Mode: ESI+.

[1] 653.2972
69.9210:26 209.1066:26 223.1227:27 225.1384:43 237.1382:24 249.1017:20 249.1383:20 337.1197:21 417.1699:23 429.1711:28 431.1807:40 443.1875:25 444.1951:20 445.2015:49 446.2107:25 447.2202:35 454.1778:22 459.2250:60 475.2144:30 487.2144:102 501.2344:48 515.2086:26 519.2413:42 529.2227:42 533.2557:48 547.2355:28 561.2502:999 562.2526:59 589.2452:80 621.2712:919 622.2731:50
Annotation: Likely formula C37H40N4O7 ([M+H]+, ion C37H41N4O7+). Class: Tetrapyrroles and derivatives. Energy setting: 27.5.
Peak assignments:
621.2712 = C36H37N4O6+ (CH4O lost)
589.2452 = C35H33N4O5+ (C2H8O2 lost)
561.2502 = C34H33N4O4+ (C3H8O3 lost)
529.2227 = C32H33O7+
501.2344 = C25H33N4O7+
487.2144 = C31H27N4O2+
459.2250 = C23H31N4O6+
445.2015 = C28H29O5+
225.1384 = C15H17N2+
Ranked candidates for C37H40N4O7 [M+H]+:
C=Cc1c2[nH]c(c1C)C=C1N=C(C(=C(O)C(=O)OC)C3=NC(=CC4=NC(=C2)C(C)=C4CC)C(C)=C3C(=O)OC)C(CCC(=O)OC)C1C (0.14)
C=Cc1c(C)c2cc3nc(c4c5nc(cc6[nH]c(cc1[nH]2)c(C)c6CC)C(C)=C5C(=O)OC4(OC)C(=O)OC)C(CCC(=O)OC)C3C (0.08)
none of these (0.78)

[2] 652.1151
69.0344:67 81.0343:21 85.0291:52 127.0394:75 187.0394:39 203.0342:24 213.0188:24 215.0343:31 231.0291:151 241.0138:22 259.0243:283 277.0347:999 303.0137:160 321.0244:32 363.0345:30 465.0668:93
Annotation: Likely formula C27H22O18 ([M+NH4]+, ion C27H26NO18+). Class: Tannins. Energy setting: 27.5.
Peak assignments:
465.0668 = C20H17O13+
277.0347 = C13H9O7+
259.0243 = C13H7O6+
231.0291 = C12H7O5+
127.0394 = C6H7O3+
85.0291 = C4H5O2+
69.0344 = C4H5O+

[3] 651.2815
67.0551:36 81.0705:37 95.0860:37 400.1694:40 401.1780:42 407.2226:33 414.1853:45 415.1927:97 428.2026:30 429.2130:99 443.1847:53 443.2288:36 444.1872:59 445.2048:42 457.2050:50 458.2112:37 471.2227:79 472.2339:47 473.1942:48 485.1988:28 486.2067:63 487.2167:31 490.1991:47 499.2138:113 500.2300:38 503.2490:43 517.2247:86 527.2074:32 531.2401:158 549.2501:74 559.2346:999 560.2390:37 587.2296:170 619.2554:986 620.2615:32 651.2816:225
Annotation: Likely formula C37H38N4O7 ([M+H]+, ion C37H39N4O7+). Class: Tetrapyrroles and derivatives. Energy setting: 27.5.
Peak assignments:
651.2816 = precursor
619.2554 = C36H35N4O6+ (CH4O lost)
587.2296 = C35H31N4O5+ (C2H8O2 lost)
559.2346 = C34H31N4O4+ (C3H8O3 lost)
549.2501 = C33H33N4O4+
490.1991 = C27H28N3O6+
486.2067 = C33H28NO3+
429.2130 = C22H29N4O5+
415.1927 = C28H23N4+
414.1853 = C30H24NO+
400.1694 = C29H22NO+
Ranked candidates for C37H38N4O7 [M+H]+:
Petasiphyll A, C=Cc1c(C)c2cc3nc(c4c5[nH]c(cc6nc(cc1[nH]2)C(C=O)=C6CC)c(C)c5C(=O)C4(OC)C(=O)OC)C(CCC(=O)OC)C3C (0.13)
C=Cc1c(C)c2cc3nc(c(C(=O)C(=O)OC)c4nc(cc5[nH]c(cc1[nH]2)c(C)c5CC)C(C)=C4C(=O)OC)C(CCC(=O)OC)=C3C (in silico) (0.05)
none of these (0.82)

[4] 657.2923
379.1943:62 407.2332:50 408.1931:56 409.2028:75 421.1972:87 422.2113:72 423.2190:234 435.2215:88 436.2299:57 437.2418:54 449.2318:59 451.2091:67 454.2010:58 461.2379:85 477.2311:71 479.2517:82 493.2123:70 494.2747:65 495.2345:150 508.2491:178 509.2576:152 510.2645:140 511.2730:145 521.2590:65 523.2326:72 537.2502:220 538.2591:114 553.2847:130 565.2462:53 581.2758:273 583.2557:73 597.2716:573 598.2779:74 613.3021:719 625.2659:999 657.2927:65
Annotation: Likely formula C36H40N4O8 ([M+H]+, ion C36H41N4O8+). Class: Tetrapyrroles and derivatives. Energy setting: 27.5.
Peak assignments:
657.2927 = precursor
625.2659 = C35H37N4O7+ (CH4O lost)
613.3021 = C35H41N4O6+ (CO2 lost)
597.2716 = C34H37N4O6+ (C2H4O2 lost)
583.2557 = C33H35N4O6+ (C3H6O2 lost)
581.2758 = C34H37N4O5+ (C2H4O3 lost)
565.2462 = C33H33N4O5+ (C3H8O3 lost)
553.2847 = C35H39NO5+•
538.2591 = C34H36NO5+
523.2326 = C30H35O8+
511.2730 = C33H37NO4+•
510.2645 = C33H36NO4+
509.2576 = C33H35NO4+•
508.2491 = C33H34NO4+
493.2123 = C31H29N2O4+
454.2010 = C29H28NO4+
451.2091 = C22H31N2O8+
423.2190 = C27H27N4O+
422.2113 = C29H28NO2+
408.1931 = C23H26N3O4+
407.2332 = C25H31N2O3+

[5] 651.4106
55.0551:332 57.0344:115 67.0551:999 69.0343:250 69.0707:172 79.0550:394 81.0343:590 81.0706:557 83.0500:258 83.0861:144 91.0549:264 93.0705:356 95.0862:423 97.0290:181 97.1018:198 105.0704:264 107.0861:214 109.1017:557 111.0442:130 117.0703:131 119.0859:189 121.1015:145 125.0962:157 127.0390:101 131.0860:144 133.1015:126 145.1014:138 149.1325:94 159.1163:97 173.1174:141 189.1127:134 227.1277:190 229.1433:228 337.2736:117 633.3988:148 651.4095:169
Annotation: Composition C36H59O10+; not identified further. Energy setting: 27.5.
Peak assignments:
651.4095 = precursor
633.3988 = C36H57O9+ (H2O lost)
337.2736 = C21H37O3+
229.1433 = C12H21O4+
227.1277 = C12H19O4+
189.1127 = C9H17O4+
173.1174 = C9H17O3+
159.1163 = C12H15+
149.1325 = C11H17+
145.1014 = C11H13+
133.1015 = C10H13+
131.0860 = C10H11+
127.0390 = C6H7O3+
125.0962 = C8H13O+
121.1015 = C9H13+
119.0859 = C9H11+
117.0703 = C9H9+
111.0442 = C6H7O2+
109.1017 = C8H13+
107.0861 = C8H11+
105.0704 = C8H9+
97.1018 = C7H13+
97.0290 = C5H5O2+
95.0862 = C7H11+
93.0705 = C7H9+
91.0549 = C7H7+
83.0861 = C6H11+
83.0500 = C5H7O+
81.0706 = C6H9+
81.0343 = C5H5O+
79.0550 = C6H7+
69.0707 = C5H9+
69.0343 = C4H5O+
67.0551 = C5H7+
57.0344 = C3H5O+
55.0551 = C4H7+

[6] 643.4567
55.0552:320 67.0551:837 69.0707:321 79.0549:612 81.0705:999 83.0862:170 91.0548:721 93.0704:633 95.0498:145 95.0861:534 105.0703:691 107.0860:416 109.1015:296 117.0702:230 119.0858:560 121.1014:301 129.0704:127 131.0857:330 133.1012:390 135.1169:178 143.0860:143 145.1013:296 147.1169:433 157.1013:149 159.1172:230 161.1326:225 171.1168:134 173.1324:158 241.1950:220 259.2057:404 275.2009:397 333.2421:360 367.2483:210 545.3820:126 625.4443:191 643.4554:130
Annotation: Composition C39H63O7+; not identified further. Energy setting: 27.5.
Peak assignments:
643.4554 = precursor
367.2483 = C21H35O5+
333.2421 = C21H33O3+
275.2009 = C18H27O2+
259.2057 = C18H27O+
241.1950 = C18H25+
173.1324 = C13H17+
171.1168 = C13H15+
161.1326 = C12H17+
159.1172 = C12H15+
157.1013 = C12H13+
147.1169 = C11H15+
145.1013 = C11H13+
143.0860 = C11H11+
135.1169 = C10H15+
133.1012 = C10H13+
131.0857 = C10H11+
129.0704 = C10H9+
121.1014 = C9H13+
119.0858 = C9H11+
117.0702 = C9H9+
109.1015 = C8H13+
107.0860 = C8H11+
105.0703 = C8H9+
95.0861 = C7H11+
95.0498 = C6H7O+
93.0704 = C7H9+
91.0548 = C7H7+
83.0862 = C6H11+
81.0705 = C6H9+
79.0549 = C6H7+
69.0707 = C5H9+
67.0551 = C5H7+
55.0552 = C4H7+

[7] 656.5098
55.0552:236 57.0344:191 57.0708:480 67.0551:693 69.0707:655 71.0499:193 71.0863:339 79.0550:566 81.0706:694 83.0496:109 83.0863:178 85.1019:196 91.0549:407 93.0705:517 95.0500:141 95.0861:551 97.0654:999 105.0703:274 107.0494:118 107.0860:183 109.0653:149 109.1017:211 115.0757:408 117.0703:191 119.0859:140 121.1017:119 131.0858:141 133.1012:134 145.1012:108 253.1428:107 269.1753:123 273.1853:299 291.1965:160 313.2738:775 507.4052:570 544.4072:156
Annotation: Likely formula C37H66O8 ([M+NH4]+, ion C37H70NO8+). Class: Fatty Acyls. Energy setting: 27.5.
Peak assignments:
507.4052 = C31H55O5+
313.2738 = C19H37O3+
291.1965 = C18H27O3+
273.1853 = C18H25O2+
269.1753 = C15H25O4+
145.1012 = C11H13+
133.1012 = C10H13+
131.0858 = C10H11+
121.1017 = C9H13+
119.0859 = C9H11+
117.0703 = C9H9+
115.0757 = C6H11O2+
109.1017 = C8H13+
109.0653 = C7H9O+
107.0860 = C8H11+
107.0494 = C7H7O+
105.0703 = C8H9+
97.0654 = C6H9O+
95.0861 = C7H11+
95.0500 = C6H7O+
93.0705 = C7H9+
91.0549 = C7H7+
85.1019 = C6H13+
83.0863 = C6H11+
83.0496 = C5H7O+
81.0706 = C6H9+
79.0550 = C6H7+
71.0863 = C5H11+
71.0499 = C4H7O+
69.0707 = C5H9+
67.0551 = C5H7+
57.0708 = C4H9+
57.0344 = C3H5O+
55.0552 = C4H7+
Ranked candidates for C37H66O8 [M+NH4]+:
CCCCCCCCCCCCCCCC(=O)OCC(O)COC(=O)CC=CCC1C(O)CC(O)C1C=CC(O)CCCCC (0.08)
Bullatalicin, CCCCCCCCCCC(O)C1CCC(C(O)CCC(O)C2CCC(CCCCCCCC(O)CC3=CC(C)OC3=O)O2)O1 (0.04)
none of these (0.88)

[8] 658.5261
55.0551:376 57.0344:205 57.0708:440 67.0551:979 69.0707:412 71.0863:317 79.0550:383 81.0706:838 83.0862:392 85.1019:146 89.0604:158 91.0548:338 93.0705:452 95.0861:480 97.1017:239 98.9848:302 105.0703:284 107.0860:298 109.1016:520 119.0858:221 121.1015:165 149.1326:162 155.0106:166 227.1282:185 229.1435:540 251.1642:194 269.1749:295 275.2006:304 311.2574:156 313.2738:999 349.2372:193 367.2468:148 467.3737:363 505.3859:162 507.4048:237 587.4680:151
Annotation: Likely formula C37H68O8 ([M+NH4]+, ion C37H72NO8+). Energy setting: 27.5.
Peak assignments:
587.4680 = C37H63O5+ (H9NO3 lost)
467.3737 = C28H51O5+
349.2372 = C21H33O4+
313.2738 = C19H37O3+
275.2006 = C18H27O2+
269.1749 = C15H25O4+
251.1642 = C15H23O3+
229.1435 = C12H21O4+
227.1282 = C12H19O4+
149.1326 = C11H17+
121.1015 = C9H13+
119.0858 = C9H11+
109.1016 = C8H13+
107.0860 = C8H11+
105.0703 = C8H9+
97.1017 = C7H13+
95.0861 = C7H11+
93.0705 = C7H9+
91.0548 = C7H7+
85.1019 = C6H13+
83.0862 = C6H11+
81.0706 = C6H9+
79.0550 = C6H7+
71.0863 = C5H11+
69.0707 = C5H9+
67.0551 = C5H7+
57.0708 = C4H9+
57.0344 = C3H5O+
55.0551 = C4H7+

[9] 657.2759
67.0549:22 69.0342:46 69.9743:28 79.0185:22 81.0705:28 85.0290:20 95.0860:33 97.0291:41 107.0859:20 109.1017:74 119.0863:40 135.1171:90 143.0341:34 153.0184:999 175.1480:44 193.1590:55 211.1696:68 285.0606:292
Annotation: Composition C31H45O15+; not identified further. Class: Fatty Acyls. Energy setting: 27.5.
Peak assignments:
285.0606 = C12H13O8+
211.1696 = C13H23O2+
193.1590 = C13H21O+
175.1480 = C13H19+
153.0184 = C7H5O4+
135.1171 = C10H15+
119.0863 = C9H11+
109.1017 = C8H13+
97.0291 = C5H5O2+
69.0342 = C4H5O+

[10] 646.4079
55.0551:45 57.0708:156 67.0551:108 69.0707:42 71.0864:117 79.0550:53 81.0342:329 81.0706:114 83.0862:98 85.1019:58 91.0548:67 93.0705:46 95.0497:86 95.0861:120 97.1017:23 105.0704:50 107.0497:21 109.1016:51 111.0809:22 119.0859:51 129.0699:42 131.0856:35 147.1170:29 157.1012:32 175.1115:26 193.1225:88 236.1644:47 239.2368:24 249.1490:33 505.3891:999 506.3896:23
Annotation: Composition C33H61NO9P+; not identified further. Class: Glycerophospholipids. Energy setting: 27.5.
Peak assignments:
505.3891 = C31H53O5+
236.1644 = C14H22NO2+
193.1225 = C12H17O2+
129.0699 = C10H9+
119.0859 = C9H11+
109.1016 = C8H13+
105.0704 = C8H9+
95.0861 = C7H11+
95.0497 = C6H7O+
93.0705 = C7H9+
91.0548 = C7H7+
85.1019 = C6H13+
83.0862 = C6H11+
81.0706 = C6H9+
81.0342 = C5H5O+
79.0550 = C6H7+
71.0864 = C5H11+
69.0707 = C5H9+
67.0551 = C5H7+
57.0708 = C4H9+
55.0551 = C4H7+

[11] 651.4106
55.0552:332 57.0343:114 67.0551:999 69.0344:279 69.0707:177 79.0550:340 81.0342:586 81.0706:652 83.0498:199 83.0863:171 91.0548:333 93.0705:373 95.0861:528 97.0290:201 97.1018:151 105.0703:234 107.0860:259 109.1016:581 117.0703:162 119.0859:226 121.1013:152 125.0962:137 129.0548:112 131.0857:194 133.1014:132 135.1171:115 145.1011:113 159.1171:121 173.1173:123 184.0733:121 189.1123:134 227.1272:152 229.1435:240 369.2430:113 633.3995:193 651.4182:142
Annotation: Composition C36H59O10+; not identified further. Energy setting: 27.5.
Peak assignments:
651.4182 = precursor
633.3995 = C36H57O9+ (H2O lost)
369.2430 = C24H33O3+
229.1435 = C12H21O4+
227.1272 = C12H19O4+
189.1123 = C9H17O4+
184.0733 = C9H12O4+•
173.1173 = C9H17O3+
159.1171 = C12H15+
145.1011 = C11H13+
135.1171 = C10H15+
133.1014 = C10H13+
131.0857 = C10H11+
129.0548 = C6H9O3+
125.0962 = C8H13O+
121.1013 = C9H13+
119.0859 = C9H11+
117.0703 = C9H9+
109.1016 = C8H13+
107.0860 = C8H11+
105.0703 = C8H9+
97.1018 = C7H13+
97.0290 = C5H5O2+
95.0861 = C7H11+
93.0705 = C7H9+
91.0548 = C7H7+
83.0863 = C6H11+
83.0498 = C5H7O+
81.0706 = C6H9+
81.0342 = C5H5O+
79.0550 = C6H7+
69.0707 = C5H9+
69.0344 = C4H5O+
67.0551 = C5H7+
57.0343 = C3H5O+
55.0552 = C4H7+

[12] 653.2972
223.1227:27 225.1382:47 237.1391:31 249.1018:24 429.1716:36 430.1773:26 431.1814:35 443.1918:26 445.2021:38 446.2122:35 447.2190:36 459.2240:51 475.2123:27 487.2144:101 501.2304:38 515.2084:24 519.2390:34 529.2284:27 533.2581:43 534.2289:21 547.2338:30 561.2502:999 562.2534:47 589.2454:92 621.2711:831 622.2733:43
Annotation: Likely formula C37H40N4O7 ([M+H]+, ion C37H41N4O7+). Class: Tetrapyrroles and derivatives. Energy setting: 27.5.
Peak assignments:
621.2711 = C36H37N4O6+ (CH4O lost)
589.2454 = C35H33N4O5+ (C2H8O2 lost)
561.2502 = C34H33N4O4+ (C3H8O3 lost)
487.2144 = C31H27N4O2+
459.2240 = C23H31N4O6+
225.1382 = C15H17N2+
Ranked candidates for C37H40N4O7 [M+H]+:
C=Cc1c2[nH]c(c1C)C=C1N=C(C(=C(O)C(=O)OC)C3=NC(=CC4=NC(=C2)C(C)=C4CC)C(C)=C3C(=O)OC)C(CCC(=O)OC)C1C (0.14)
C=Cc1c(C)c2cc3nc(c4c5nc(cc6[nH]c(cc1[nH]2)c(C)c6CC)C(C)=C5C(=O)OC4(OC)C(=O)OC)C(CCC(=O)OC)C3C (0.08)
none of these (0.78)

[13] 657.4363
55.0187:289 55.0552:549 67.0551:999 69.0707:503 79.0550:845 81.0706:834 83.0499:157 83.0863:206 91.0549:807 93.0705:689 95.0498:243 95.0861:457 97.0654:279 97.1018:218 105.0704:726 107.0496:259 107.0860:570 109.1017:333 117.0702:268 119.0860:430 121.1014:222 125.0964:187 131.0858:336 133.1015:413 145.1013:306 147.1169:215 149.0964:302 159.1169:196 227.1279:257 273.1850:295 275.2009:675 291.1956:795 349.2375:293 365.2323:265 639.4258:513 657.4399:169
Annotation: Composition C39H61O8+; not identified further. Energy setting: 27.5.
Peak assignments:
657.4399 = precursor
639.4258 = C39H59O7+ (H2O lost)
365.2323 = C21H33O5+
349.2375 = C21H33O4+
291.1956 = C18H27O3+
275.2009 = C18H27O2+
273.1850 = C18H25O2+
227.1279 = C12H19O4+
159.1169 = C12H15+
149.0964 = C10H13O+
147.1169 = C11H15+
145.1013 = C11H13+
133.1015 = C10H13+
131.0858 = C10H11+
125.0964 = C8H13O+
121.1014 = C9H13+
119.0860 = C9H11+
117.0702 = C9H9+
109.1017 = C8H13+
107.0860 = C8H11+
107.0496 = C7H7O+
105.0704 = C8H9+
97.1018 = C7H13+
97.0654 = C6H9O+
95.0861 = C7H11+
95.0498 = C6H7O+
93.0705 = C7H9+
91.0549 = C7H7+
83.0863 = C6H11+
83.0499 = C5H7O+
81.0706 = C6H9+
79.0550 = C6H7+
69.0707 = C5H9+
67.0551 = C5H7+
55.0552 = C4H7+
55.0187 = C3H3O+

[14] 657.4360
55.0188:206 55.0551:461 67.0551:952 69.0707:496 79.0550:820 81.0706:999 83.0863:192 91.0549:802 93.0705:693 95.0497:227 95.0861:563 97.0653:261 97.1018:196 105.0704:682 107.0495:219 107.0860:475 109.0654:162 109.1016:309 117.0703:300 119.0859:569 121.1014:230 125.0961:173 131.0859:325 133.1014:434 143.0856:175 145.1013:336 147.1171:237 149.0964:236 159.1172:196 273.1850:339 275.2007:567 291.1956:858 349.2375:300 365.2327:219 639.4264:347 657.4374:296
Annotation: Composition C39H61O8+; not identified further. Energy setting: 27.5.
Peak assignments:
657.4374 = precursor
639.4264 = C39H59O7+ (H2O lost)
365.2327 = C21H33O5+
349.2375 = C21H33O4+
291.1956 = C18H27O3+
275.2007 = C18H27O2+
273.1850 = C18H25O2+
159.1172 = C12H15+
149.0964 = C10H13O+
147.1171 = C11H15+
145.1013 = C11H13+
143.0856 = C11H11+
133.1014 = C10H13+
131.0859 = C10H11+
125.0961 = C8H13O+
121.1014 = C9H13+
119.0859 = C9H11+
117.0703 = C9H9+
109.1016 = C8H13+
109.0654 = C7H9O+
107.0860 = C8H11+
107.0495 = C7H7O+
105.0704 = C8H9+
97.1018 = C7H13+
97.0653 = C6H9O+
95.0861 = C7H11+
95.0497 = C6H7O+
93.0705 = C7H9+
91.0549 = C7H7+
83.0863 = C6H11+
81.0706 = C6H9+
79.0550 = C6H7+
69.0707 = C5H9+
67.0551 = C5H7+
55.0551 = C4H7+
55.0188 = C3H3O+

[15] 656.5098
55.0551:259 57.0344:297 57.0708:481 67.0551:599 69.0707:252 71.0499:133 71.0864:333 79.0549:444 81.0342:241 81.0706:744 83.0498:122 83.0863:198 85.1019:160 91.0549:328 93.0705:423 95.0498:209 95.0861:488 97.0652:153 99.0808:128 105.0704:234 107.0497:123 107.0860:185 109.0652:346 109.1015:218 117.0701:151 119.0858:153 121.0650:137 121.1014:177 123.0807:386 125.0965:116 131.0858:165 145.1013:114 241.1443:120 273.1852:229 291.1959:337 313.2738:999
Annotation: Likely formula C37H66O8 ([M+NH4]+, ion C37H70NO8+). Class: Fatty Acyls. Energy setting: 27.5.
Peak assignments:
313.2738 = C19H37O3+
291.1959 = C18H27O3+
273.1852 = C18H25O2+
241.1443 = C13H21O4+
145.1013 = C11H13+
131.0858 = C10H11+
125.0965 = C8H13O+
123.0807 = C8H11O+
121.1014 = C9H13+
121.0650 = C8H9O+
119.0858 = C9H11+
117.0701 = C9H9+
109.1015 = C8H13+
109.0652 = C7H9O+
107.0860 = C8H11+
107.0497 = C7H7O+
105.0704 = C8H9+
99.0808 = C6H11O+
97.0652 = C6H9O+
95.0861 = C7H11+
95.0498 = C6H7O+
93.0705 = C7H9+
91.0549 = C7H7+
85.1019 = C6H13+
83.0863 = C6H11+
83.0498 = C5H7O+
81.0706 = C6H9+
81.0342 = C5H5O+
79.0549 = C6H7+
71.0864 = C5H11+
71.0499 = C4H7O+
69.0707 = C5H9+
67.0551 = C5H7+
57.0708 = C4H9+
57.0344 = C3H5O+
55.0551 = C4H7+
Ranked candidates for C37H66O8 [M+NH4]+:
CCCCCCCCCCCCCCCC(=O)OCC(O)COC(=O)CC=CCC1C(O)CC(O)C1C=CC(O)CCCCC (0.08)
Bullatalicin, CCCCCCCCCCC(O)C1CCC(C(O)CCC(O)C2CCC(CCCCCCCC(O)CC3=CC(C)OC3=O)O2)O1 (0.04)
none of these (0.88)

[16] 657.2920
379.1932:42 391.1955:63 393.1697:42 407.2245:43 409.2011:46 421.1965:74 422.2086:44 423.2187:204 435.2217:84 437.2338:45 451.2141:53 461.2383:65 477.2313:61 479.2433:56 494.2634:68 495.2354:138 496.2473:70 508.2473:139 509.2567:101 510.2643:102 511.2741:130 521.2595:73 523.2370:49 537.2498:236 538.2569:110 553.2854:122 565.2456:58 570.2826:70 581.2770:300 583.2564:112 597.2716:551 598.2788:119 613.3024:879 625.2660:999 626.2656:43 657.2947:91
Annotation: Likely formula C36H40N4O8 ([M+H]+, ion C36H41N4O8+). Class: Tetrapyrroles and derivatives. Energy setting: 27.5.
Peak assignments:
657.2947 = precursor
625.2660 = C35H37N4O7+ (CH4O lost)
613.3024 = C35H41N4O6+ (CO2 lost)
598.2788 = C34H38N4O6+•
597.2716 = C34H37N4O6+ (C2H4O2 lost)
583.2564 = C33H35N4O6+ (C3H6O2 lost)
581.2770 = C34H37N4O5+ (C2H4O3 lost)
565.2456 = C33H33N4O5+ (C3H8O3 lost)
511.2741 = C33H37NO4+•
510.2643 = C33H36NO4+
451.2141 = C28H27N4O2+
422.2086 = C24H28N3O4+
409.2011 = C25H29O5+
407.2245 = C27H27N4+
393.1697 = C24H25O5+
379.1932 = C25H23N4+

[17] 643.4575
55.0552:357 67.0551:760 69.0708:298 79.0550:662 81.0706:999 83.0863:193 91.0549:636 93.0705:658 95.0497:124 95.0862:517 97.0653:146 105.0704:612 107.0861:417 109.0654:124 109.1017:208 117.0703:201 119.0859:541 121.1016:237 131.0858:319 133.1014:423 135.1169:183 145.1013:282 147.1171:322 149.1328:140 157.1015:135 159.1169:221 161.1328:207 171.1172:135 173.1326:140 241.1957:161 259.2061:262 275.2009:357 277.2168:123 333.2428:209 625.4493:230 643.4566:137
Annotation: Composition C39H63O7+; not identified further. Energy setting: 27.5.
Peak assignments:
643.4566 = precursor
625.4493 = C39H61O6+ (H2O lost)
333.2428 = C21H33O3+
277.2168 = C18H29O2+
275.2009 = C18H27O2+
259.2061 = C18H27O+
241.1957 = C18H25+
173.1326 = C13H17+
171.1172 = C13H15+
161.1328 = C12H17+
159.1169 = C12H15+
157.1015 = C12H13+
149.1328 = C11H17+
147.1171 = C11H15+
145.1013 = C11H13+
135.1169 = C10H15+
133.1014 = C10H13+
131.0858 = C10H11+
121.1016 = C9H13+
119.0859 = C9H11+
117.0703 = C9H9+
109.1017 = C8H13+
109.0654 = C7H9O+
107.0861 = C8H11+
105.0704 = C8H9+
97.0653 = C6H9O+
95.0862 = C7H11+
95.0497 = C6H7O+
93.0705 = C7H9+
91.0549 = C7H7+
83.0863 = C6H11+
81.0706 = C6H9+
79.0550 = C6H7+
69.0708 = C5H9+
67.0551 = C5H7+
55.0552 = C4H7+

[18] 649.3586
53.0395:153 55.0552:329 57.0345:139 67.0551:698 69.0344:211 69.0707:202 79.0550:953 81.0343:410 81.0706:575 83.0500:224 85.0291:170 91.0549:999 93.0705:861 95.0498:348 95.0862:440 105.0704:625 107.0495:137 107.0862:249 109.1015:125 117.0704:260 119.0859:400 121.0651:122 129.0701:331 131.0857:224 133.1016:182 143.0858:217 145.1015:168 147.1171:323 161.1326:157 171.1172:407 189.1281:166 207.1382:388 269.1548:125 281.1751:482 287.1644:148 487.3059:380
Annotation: Composition C35H53O11+; not identified further. Energy setting: 27.5.
Peak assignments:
487.3059 = C29H43O6+
287.1644 = C18H23O3+
281.1751 = C16H25O4+
269.1548 = C18H21O2+
207.1382 = C13H19O2+
189.1281 = C13H17O+
171.1172 = C13H15+
161.1326 = C12H17+
147.1171 = C11H15+
145.1015 = C11H13+
143.0858 = C11H11+
133.1016 = C10H13+
131.0857 = C10H11+
129.0701 = C10H9+
121.0651 = C8H9O+
119.0859 = C9H11+
117.0704 = C9H9+
109.1015 = C8H13+
107.0862 = C8H11+
107.0495 = C7H7O+
105.0704 = C8H9+
95.0862 = C7H11+
95.0498 = C6H7O+
93.0705 = C7H9+
91.0549 = C7H7+
85.0291 = C4H5O2+
83.0500 = C5H7O+
81.0706 = C6H9+
81.0343 = C5H5O+
79.0550 = C6H7+
69.0707 = C5H9+
69.0344 = C4H5O+
67.0551 = C5H7+
57.0345 = C3H5O+
55.0552 = C4H7+
53.0395 = C4H5+

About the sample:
Organism listed for the study: Toxicodendron succedaneum
Instrument: Q Exactive
Project: Reference metabolome of Toxicodendron succedaneum, several tissues, redundant spectra removed
